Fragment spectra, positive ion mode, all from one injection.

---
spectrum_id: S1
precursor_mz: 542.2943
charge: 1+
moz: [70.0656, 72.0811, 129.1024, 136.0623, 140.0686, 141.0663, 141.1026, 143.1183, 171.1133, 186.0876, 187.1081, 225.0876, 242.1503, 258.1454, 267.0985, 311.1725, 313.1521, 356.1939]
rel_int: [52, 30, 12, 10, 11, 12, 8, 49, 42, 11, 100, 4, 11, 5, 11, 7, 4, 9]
label: ["C4H8N+", "C4H10N+", "C6H13N2O+", "C5H6N5+", null, "C6H9N2O2+", "C7H13N2O+", "C7H15N2O+", "C8H15N2O2+", "C7H12N3O3+", "C8H15N2O3+", "C10H13N2O4+", "C11H20N3O3+", null, null, "C14H23N4O4+", "C13H21N4O5+", "C15H26N5O5+"]
Call: Likely formula C23H39N7O8 ([M+H]+, ion C23H40N7O8+). Class: Polypeptides. It comes off at 0.5 min.

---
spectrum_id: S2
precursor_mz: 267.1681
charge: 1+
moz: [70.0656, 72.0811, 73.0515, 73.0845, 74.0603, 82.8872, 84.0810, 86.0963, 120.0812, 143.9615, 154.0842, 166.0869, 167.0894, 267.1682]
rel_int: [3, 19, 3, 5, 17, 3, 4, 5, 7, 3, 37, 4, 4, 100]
label: ["C4H8N+", "C4H10N+", null, null, "C3H8NO+", null, "C5H10N+", "C5H12N+", "C8H10N+", null, "C6H13NNaO2+", "C9H12NO2+", null, "precursor"]
Call: Likely formula C12H24N2O3 ([M+Na]+, ion C12H24N2NaO3+). It comes off at 1.9 min.
Candidates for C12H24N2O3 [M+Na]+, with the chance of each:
Leucylleucine, CC(C)CC(N)C(=O)NC(CC(C)C)C(=O)O: 0.21
Isoleucylisoleucine, CCC(C)C(N)C(=O)NC(C(=O)O)C(C)CC: 0.09
H-Ile-Leu-OH, CCC(C)C(N)C(=O)NC(CC(C)C)C(=O)O: 0.07
H-Leu-Ile-OH, CCC(C)C(NC(=O)C(N)CC(C)C)C(=O)O: 0.05
not listed: 0.58

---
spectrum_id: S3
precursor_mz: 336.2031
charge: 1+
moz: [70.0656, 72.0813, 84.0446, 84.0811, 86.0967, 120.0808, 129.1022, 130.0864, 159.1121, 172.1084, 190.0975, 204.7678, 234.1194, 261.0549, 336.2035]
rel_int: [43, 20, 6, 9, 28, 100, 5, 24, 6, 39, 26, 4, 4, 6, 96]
label: ["C4H8N+", "C4H10N+", "C4H6NO+", "C5H10N+", "C5H12N+", "C8H10N+", "C6H13N2O+", "C6H12NO2+", null, "C7H14N3O2+", "C10H12N3O+", null, null, null, "precursor"]
Call: Likely formula C16H25N5O3 ([M+H]+, ion C16H26N5O3+). It comes off at 0.7 min.
Candidates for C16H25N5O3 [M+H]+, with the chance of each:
COC(=O)C(CCCNC(=N)N)NC(=O)C(N)Cc1ccccc1 (in silico): 0.12
N=C(N)NCCCCC(NC(=O)C(N)Cc1ccccc1)C(=O)O (in silico): 0.06
not listed: 0.82

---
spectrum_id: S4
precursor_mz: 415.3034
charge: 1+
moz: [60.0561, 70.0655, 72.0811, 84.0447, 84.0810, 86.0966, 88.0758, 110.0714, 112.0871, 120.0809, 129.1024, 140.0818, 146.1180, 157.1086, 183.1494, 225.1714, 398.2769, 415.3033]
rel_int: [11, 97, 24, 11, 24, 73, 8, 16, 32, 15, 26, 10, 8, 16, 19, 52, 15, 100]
label: [null, "C4H8N+", "C4H10N+", "C4H6NO+", "C5H10N+", "C5H12N+", "C4H10NO+", "C5H8N3+", "C5H10N3+", "C8H10N+", "C6H13N2O+", "C6H10N3O+", "C7H16NO2+", "C6H13N4O+", "C10H19N2O+", "C11H21N4O+", "C19H36N5O4+ loss of NH3", "precursor"]
Call: Likely formula C19H38N6O4 ([M+H]+, ion C19H39N6O4+). It comes off at 2.7 min.

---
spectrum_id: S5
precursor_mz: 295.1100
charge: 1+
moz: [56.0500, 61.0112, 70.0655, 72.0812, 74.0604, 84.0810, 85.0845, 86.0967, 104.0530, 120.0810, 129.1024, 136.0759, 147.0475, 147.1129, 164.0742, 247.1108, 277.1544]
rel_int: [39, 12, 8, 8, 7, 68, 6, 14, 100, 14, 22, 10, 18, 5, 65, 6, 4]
label: ["C3H6N+", "C2H5S+", "C4H8N+", "C4H10N+", "C3H8NO+", "C5H10N+", null, "C5H12N+", "C4H10NS+", "C8H10N+", null, null, null, null, "C6H14NO2S+", null, null]
Call: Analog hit: H-Met-Phe-OH | CSCCC(N)C(=O)NC(Cc1ccccc1)C(=O)O | [M+H]+ | delta -2.0157 | -H2. So [M+H]+ of C14H18N2O3S. The scaffold is a hypothesis. It comes off at 2.4 min.

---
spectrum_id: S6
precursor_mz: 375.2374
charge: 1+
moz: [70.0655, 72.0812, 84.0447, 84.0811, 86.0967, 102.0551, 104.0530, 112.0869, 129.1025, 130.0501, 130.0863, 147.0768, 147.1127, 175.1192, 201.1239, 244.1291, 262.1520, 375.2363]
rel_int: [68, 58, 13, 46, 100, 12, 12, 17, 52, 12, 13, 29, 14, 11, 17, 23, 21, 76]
label: ["C4H8N+", "C4H10N+", "C4H6NO+", "C5H10N+", "C5H12N+", "C4H8NO2+", null, "C5H10N3+", "C6H13N2O+", "C5H8NO3+", "C6H12NO2+", "C5H11N2O3+", "C6H15N2O2+", "C6H15N4O2+", "C9H17N2O3+", "C10H18N3O4+", "C9H20N5O4+", "precursor"]
Call: Likely formula C15H30N6O5 ([M+H]+, ion C15H31N6O5+). It comes off at 0.4 min.

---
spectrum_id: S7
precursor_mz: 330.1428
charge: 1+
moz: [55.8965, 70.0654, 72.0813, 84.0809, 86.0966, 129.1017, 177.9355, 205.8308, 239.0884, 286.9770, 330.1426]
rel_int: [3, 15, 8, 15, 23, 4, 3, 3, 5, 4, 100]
label: [null, "C4H8N+", "C4H10N+", "C5H10N+", "C5H12N+", "C6H13N2O+", null, null, null, null, "precursor"]
Call: Likely formula C15H21N3O4 ([M+Na]+, ion C15H21N3NaO4+). Another ion of the same compound would help confirm this. It comes off at 1.2 min.

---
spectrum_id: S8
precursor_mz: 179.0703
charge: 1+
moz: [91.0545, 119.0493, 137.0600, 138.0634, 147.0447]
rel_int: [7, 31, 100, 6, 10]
label: ["C7H7+ loss of C3H4O3", "C8H7O+ loss of C2H4O2", "C8H9O2+ loss of C2H2O", null, "C9H7O2+ loss of CH4O"]
Call: The ion is C10H11O3+. It comes off at 0.9 min.

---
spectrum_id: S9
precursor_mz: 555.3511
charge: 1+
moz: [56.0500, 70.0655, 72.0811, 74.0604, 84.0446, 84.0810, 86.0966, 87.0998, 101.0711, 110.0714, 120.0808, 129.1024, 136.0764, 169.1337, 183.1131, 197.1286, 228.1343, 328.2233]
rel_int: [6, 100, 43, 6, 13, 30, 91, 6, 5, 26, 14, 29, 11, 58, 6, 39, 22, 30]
label: ["C3H6N+", "C4H8N+", "C4H10N+", "C3H8NO+", "C4H6NO+", "C5H10N+", "C5H12N+", null, "C4H9N2O+", "C5H8N3+", "C8H10N+", "C6H13N2O+", "C8H10NO+", "C9H17N2O+", "C9H15N2O2+", "C10H17N2O2+", "C10H18N3O3+", "C16H30N3O4+"]
Call: Likely formula C26H46N6O7 ([M+H]+, ion C26H47N6O7+). Class: Polypeptides. It comes off at 2.9 min.

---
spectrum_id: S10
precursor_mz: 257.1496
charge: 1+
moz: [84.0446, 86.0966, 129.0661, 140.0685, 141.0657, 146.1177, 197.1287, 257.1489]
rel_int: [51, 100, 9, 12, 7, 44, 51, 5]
label: ["C4H6NO+", "C5H12N+", "C5H9N2O2+", null, "C6H9N2O2+", "C7H16NO2+", "C10H17N2O2+ loss of C2H4O2", "precursor"]
Call: Likely formula C12H20N2O4 ([M+H]+, ion C12H21N2O4+). It comes off at 2.0 min.
Candidates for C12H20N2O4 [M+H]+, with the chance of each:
Pyroglutamylleucine methyl ester, COC(=O)C(CC(C)C)NC(=O)C1CCC(=O)N1: 0.18
not listed: 0.82

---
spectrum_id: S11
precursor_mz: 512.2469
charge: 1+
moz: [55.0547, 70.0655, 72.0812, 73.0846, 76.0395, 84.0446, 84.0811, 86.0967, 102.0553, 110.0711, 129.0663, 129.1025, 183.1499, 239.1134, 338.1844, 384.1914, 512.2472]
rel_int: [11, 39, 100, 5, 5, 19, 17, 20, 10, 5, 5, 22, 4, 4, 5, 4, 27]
label: ["C4H7+", "C4H8N+", "C4H10N+", null, "C2H6NO2+", "C4H6NO+", "C5H10N+", "C5H12N+", "C4H8NO2+", "C5H8N3+", "C5H9N2O2+", "C6H13N2O+", "C10H19N2O+", "C10H15N4O3+", "C18H25N3NaO2+", null, "precursor"]
Call: Likely formula C24H35N5O6 ([M+Na]+, ion C24H35N5NaO6+). Another ion of the same compound would help confirm this. It comes off at 2.1 min.

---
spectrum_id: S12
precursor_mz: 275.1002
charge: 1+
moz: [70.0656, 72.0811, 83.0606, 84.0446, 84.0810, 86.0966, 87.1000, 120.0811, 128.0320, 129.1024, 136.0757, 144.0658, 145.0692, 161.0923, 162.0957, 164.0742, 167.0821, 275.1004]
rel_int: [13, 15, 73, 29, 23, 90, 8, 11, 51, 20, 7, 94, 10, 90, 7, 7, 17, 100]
label: ["C4H8N+", "C4H10N+", "C4H7N2+", "C4H6NO+", "C5H10N+", "C5H12N+", null, "C8H10N+", "C3H7NNaO3+", "C6H13N2O+", "C8H10NO+", "C6H10NO3+", null, "C6H13N2O3+", null, null, "C8H11N2O2+", "precursor"]
Call: Likely formula C12H16N2O4 ([M+Na]+, ion C12H16N2NaO4+). Class: Carboxylic acids and derivatives. It comes off at 0.6 min.
Candidates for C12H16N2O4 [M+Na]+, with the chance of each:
H-Phe-Ser-OH, NC(Cc1ccccc1)C(=O)NC(CO)C(=O)O: 0.17
Ser-phe, NC(CO)C(=O)NC(Cc1ccccc1)C(=O)O: 0.05
not listed: 0.78

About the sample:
Sample origin: Mus musculus
MS platform: Q Exactive
Extract: methanol-water (1:1)
Method: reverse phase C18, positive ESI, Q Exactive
Study: ABX 3D Mouse Plates 1-16
Accession: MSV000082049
